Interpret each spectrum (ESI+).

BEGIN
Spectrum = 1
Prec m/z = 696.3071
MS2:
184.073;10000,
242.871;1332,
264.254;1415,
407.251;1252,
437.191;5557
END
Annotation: Unassigned. tR 1.2 min. CE 30.

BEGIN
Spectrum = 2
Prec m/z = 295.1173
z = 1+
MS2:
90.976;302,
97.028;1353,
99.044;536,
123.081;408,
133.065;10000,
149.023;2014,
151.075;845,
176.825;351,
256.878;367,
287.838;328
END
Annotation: Ion formula C15H19O6+; adduct and structure open. Confidence 0.99. tR 1.2 min. CE 30.
Fragment ions: 97.028 C5H5O2+ loss of C10H14O4; 99.044 C5H7O2+ loss of C10H12O4; 123.081 C8H11O+ loss of C7H8O5; 133.065 C9H9O+ loss of C6H10O5; 149.023 C8H5O3+ loss of C7H14O3; 151.075 C9H11O2+ loss of C6H8O4

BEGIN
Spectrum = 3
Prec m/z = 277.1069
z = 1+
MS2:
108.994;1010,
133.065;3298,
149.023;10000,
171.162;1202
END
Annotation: Ion formula C15H17O5+; adduct and structure open. Confidence 0.93. tR 1.2 min. CE 30.
Fragment ions: 133.065 C9H9O+ loss of C6H8O4; 149.023 C8H5O3+ loss of C7H12O2

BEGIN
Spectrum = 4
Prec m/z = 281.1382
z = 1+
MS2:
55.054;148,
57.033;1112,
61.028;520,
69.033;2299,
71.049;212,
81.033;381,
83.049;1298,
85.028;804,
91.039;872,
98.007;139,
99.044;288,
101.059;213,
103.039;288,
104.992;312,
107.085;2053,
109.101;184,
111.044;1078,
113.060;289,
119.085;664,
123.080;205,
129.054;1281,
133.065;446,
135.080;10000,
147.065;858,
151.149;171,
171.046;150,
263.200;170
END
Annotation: Ion formula C15H21O5+; adduct and structure open. Confidence 1.00. tR 1.3 min. CE 30.
Fragment ions: 57.033 C3H5O+; 61.028 C2H5O2+; 69.033 C4H5O+; 83.049 C5H7O+ loss of C10H14O4; 85.028 C4H5O2+ loss of C11H16O3; 91.039 C3H7O3+ loss of C12H14O2; 107.085 C8H11+ loss of C7H10O5; 111.044 C6H7O2+ loss of C9H14O3; 119.085 C9H11+ loss of C6H10O5; 129.054 C6H9O3+ loss of C9H12O2; 133.065 C9H9O+ loss of C6H12O4; 135.080 C9H11O+ loss of C6H10O4; 147.065 C6H11O4+ loss of C9H10O
Candidates for C15H22O6 [M+H-H2O]+, with the chance of each: 0.27 Cc1ccc(C2OC(CO)C(O)C(C(O)CO)O2)cc1C; 0.09 Cc1ccc(C2OCC(O)C(C(O)C(O)CO)O2)cc1C; 0.07 Cc1ccc(C2OCC(O)C(C(O)C(O)CO)O2)c(C)c1; 0.57 not listed

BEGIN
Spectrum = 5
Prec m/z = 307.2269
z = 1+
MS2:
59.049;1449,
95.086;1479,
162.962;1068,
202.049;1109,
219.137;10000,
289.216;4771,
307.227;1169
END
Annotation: Likely formula C19H30O3 ([M+H]+, ion C19H31O3+). Confidence 0.88. tR 1.3 min. CE 30.
Fragment ions: 59.049 C3H7O+; 95.086 C7H11+; 219.137 C14H19O2+ loss of C5H12O; 289.216 C19H29O2+ loss of H2O; 307.227 C19H31O3+ (precursor)

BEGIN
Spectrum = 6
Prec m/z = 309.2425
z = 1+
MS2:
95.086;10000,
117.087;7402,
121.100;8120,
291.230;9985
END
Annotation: Ion formula C19H33O3+; adduct and structure open. Confidence 0.96. tR 1.3 min. CE 30.
Fragment ions: 95.086 C7H11+; 121.100 C9H13+ loss of C10H20O3
Candidates for C19H32O3 [M+H]+, with the chance of each: 0.09 CC(C)C1CCC2C1(C)CCC13CCC(C)(O1)C(CO)C23O; 0.07 Isoobtusilactone A, C=C1OC(=O)C(=CCCCCCCCCCCCCC)C1O; 0.84 not listed

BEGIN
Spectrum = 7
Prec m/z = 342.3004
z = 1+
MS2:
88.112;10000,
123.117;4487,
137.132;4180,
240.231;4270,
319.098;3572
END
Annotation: Ion formula C20H40NO3+; adduct and structure open. Confidence 0.98. tR 1.3 min. CE 30.
Fragment ions: 88.112 C5H14N+; 123.117 C9H15+; 137.132 C10H17+

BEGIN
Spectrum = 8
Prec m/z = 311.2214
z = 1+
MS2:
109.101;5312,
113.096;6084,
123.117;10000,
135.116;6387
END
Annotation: Ion formula C18H31O4+; adduct and structure open. Confidence 0.91. tR 1.3 min. CE 30.
Fragment ions: 109.101 C8H13+; 113.096 C7H13O+ loss of C11H18O3; 123.117 C9H15+ loss of C9H16O4; 135.116 C10H15+ loss of C8H16O4

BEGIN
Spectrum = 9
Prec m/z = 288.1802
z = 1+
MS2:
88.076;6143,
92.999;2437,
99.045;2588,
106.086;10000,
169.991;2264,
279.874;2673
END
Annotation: Ion formula C14H26NO5+; adduct and structure open. Confidence 0.97. tR 1.3 min. CE 30.
Fragment ions: 88.076 C4H10NO+; 99.045 C5H7O2+ loss of C9H19NO3; 106.086 C4H12NO2+ loss of C10H14O3

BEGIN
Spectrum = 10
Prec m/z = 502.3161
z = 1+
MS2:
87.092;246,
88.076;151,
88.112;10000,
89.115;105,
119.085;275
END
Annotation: Level 4: C29H44NO6+. tR 1.3 min. CE 30.

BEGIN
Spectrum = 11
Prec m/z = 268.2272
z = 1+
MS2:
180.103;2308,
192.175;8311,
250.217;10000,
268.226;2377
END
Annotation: Ion formula C16H30NO2+; adduct and structure open. Confidence 0.99. tR 1.3 min. CE 30.
Fragment ions: 192.175 C13H22N+ loss of C3H8O2; 250.217 C16H28NO+ loss of H2O; 268.226 C16H30NO2+ (precursor)

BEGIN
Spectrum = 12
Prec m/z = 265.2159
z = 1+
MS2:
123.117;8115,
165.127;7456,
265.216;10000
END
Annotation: Ion formula C17H29O2+; adduct and structure open. Confidence 0.96. tR 1.3 min. CE 30.
Fragment ions: 123.117 C9H15+ loss of C8H14O2; 165.127 C11H17O+ loss of C6H12O; 265.216 C17H29O2+ (precursor)

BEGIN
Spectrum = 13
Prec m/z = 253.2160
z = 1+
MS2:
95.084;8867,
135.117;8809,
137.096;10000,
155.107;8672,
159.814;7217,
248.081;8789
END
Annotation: Ion formula C16H29O2+; adduct and structure open. Confidence 0.98. tR 1.3 min. CE 30.
Fragment ions: 95.084 C7H11+ loss of C9H18O2; 135.117 C10H15+ loss of C6H14O2; 137.096 C9H13O+ loss of C7H16O; 155.107 C9H15O2+ loss of C7H14
Candidates for C16H28O2 [M+H]+, with the chance of each: 0.41 Cioteronel, CCC(CCCCC1CCC2CC(=O)CC12)OC; 0.23 O=C1CCCCC=CCCCCCCCCCO1; 0.04 3,7-Dimethyl-2,6-octadienyl hexanoate, CCCCCC(=O)OCC=C(C)CCC=C(C)C; 0.32 not listed

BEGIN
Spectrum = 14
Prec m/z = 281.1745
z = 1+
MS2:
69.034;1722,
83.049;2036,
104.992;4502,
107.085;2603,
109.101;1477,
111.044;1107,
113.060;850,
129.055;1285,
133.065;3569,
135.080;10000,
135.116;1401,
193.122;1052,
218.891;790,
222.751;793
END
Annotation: Ion formula C16H25O4+; adduct and structure open. Confidence 0.96. tR 1.3 min. CE 30.
Fragment ions: 69.034 C4H5O+; 83.049 C5H7O+ loss of C11H18O3; 107.085 C8H11+ loss of C8H14O4; 109.101 C8H13+ loss of C8H12O4; 111.044 C6H7O2+ loss of C10H18O2; 113.060 C6H9O2+ loss of C10H16O2; 129.055 C6H9O3+ loss of C10H16O; 133.065 C9H9O+ loss of C7H16O3; 135.080 C9H11O+ loss of C7H14O3; 135.116 C10H15+ loss of C6H10O4; 193.122 C12H17O2+ loss of C4H8O2

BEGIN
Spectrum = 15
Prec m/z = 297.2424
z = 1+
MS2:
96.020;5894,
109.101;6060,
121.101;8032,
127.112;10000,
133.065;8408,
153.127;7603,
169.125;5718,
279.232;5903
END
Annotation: Ion formula C18H33O3+; adduct and structure open. Confidence 0.97. tR 1.3 min. CE 30.
Fragment ions: 96.020 C5H4O2+•; 109.101 C8H13+ loss of C10H20O3; 121.101 C9H13+ loss of C9H20O3; 127.112 C8H15O+ loss of C10H18O2; 133.065 C9H9O+ loss of C9H24O2; 153.127 C10H17O+ loss of C8H16O2; 279.232 C18H31O2+ loss of H2O
Candidates for C18H32O3 [M+H]+, with the chance of each: 0.29 CCCCCCCC(=O)OC1CC2CCC1(C)OC2(C)C; 0.71 not listed

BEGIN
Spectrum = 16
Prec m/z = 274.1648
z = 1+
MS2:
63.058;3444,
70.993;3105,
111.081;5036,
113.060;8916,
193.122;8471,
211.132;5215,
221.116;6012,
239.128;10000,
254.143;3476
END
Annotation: Likely formula C13H20O5 ([M+NH4]+, ion C13H24NO5+). Confidence 0.96. tR 1.3 min. CE 30.
Fragment ions: 111.081 C7H11O+ loss of C6H13NO4; 113.060 C6H9O2+ loss of C7H15NO3; 193.122 C12H17O2+ loss of CH7NO3; 211.132 C12H19O3+ loss of CH5NO2; 239.128 C13H19O4+ loss of H2O + NH3

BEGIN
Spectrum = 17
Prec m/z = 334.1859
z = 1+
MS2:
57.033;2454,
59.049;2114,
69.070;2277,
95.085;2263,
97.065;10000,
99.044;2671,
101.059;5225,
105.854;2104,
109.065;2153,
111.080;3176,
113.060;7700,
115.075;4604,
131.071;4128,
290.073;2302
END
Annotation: Ion formula C15H28NO7+; adduct and structure open. Confidence 0.97. tR 1.4 min. CE 30.
Fragment ions: 57.033 C3H5O+; 59.049 C3H7O+; 69.070 C5H9+; 95.085 C7H11+; 97.065 C6H9O+; 99.044 C5H7O2+; 101.059 C5H9O2+; 109.065 C7H9O+; 111.080 C7H11O+; 113.060 C6H9O2+; 115.075 C6H11O2+; 131.071 C6H11O3+

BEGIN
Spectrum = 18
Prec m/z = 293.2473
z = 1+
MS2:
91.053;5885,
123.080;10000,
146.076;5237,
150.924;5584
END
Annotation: Ion formula C19H33O2+; adduct and structure open. Confidence 0.94. tR 1.4 min. CE 30.
Fragment ions: 91.053 C7H7+; 123.080 C8H11O+ loss of C11H22O
Candidates for C19H32O2 [M+H]+, with the chance of each: 0.14 11-(3,4-dimethylphenoxy)undecan-1-ol, Cc1ccc(OCCCCCCCCCCCO)cc1C; 0.86 not listed

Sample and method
Source: Caenorhabditis elegans
Mass spectrometer: Thermo Orbitrap ID-X Tribrid
Study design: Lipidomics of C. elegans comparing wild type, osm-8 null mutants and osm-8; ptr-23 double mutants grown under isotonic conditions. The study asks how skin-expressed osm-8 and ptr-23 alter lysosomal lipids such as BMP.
Sample metadata: time: day 1 adult; genotype: osm-8(dr170) mutant; method: positive mode lipidomics, C18; medium: NGM plates with OP50, 51 mM NaCl; material: whole worms (day 1 adults)
Data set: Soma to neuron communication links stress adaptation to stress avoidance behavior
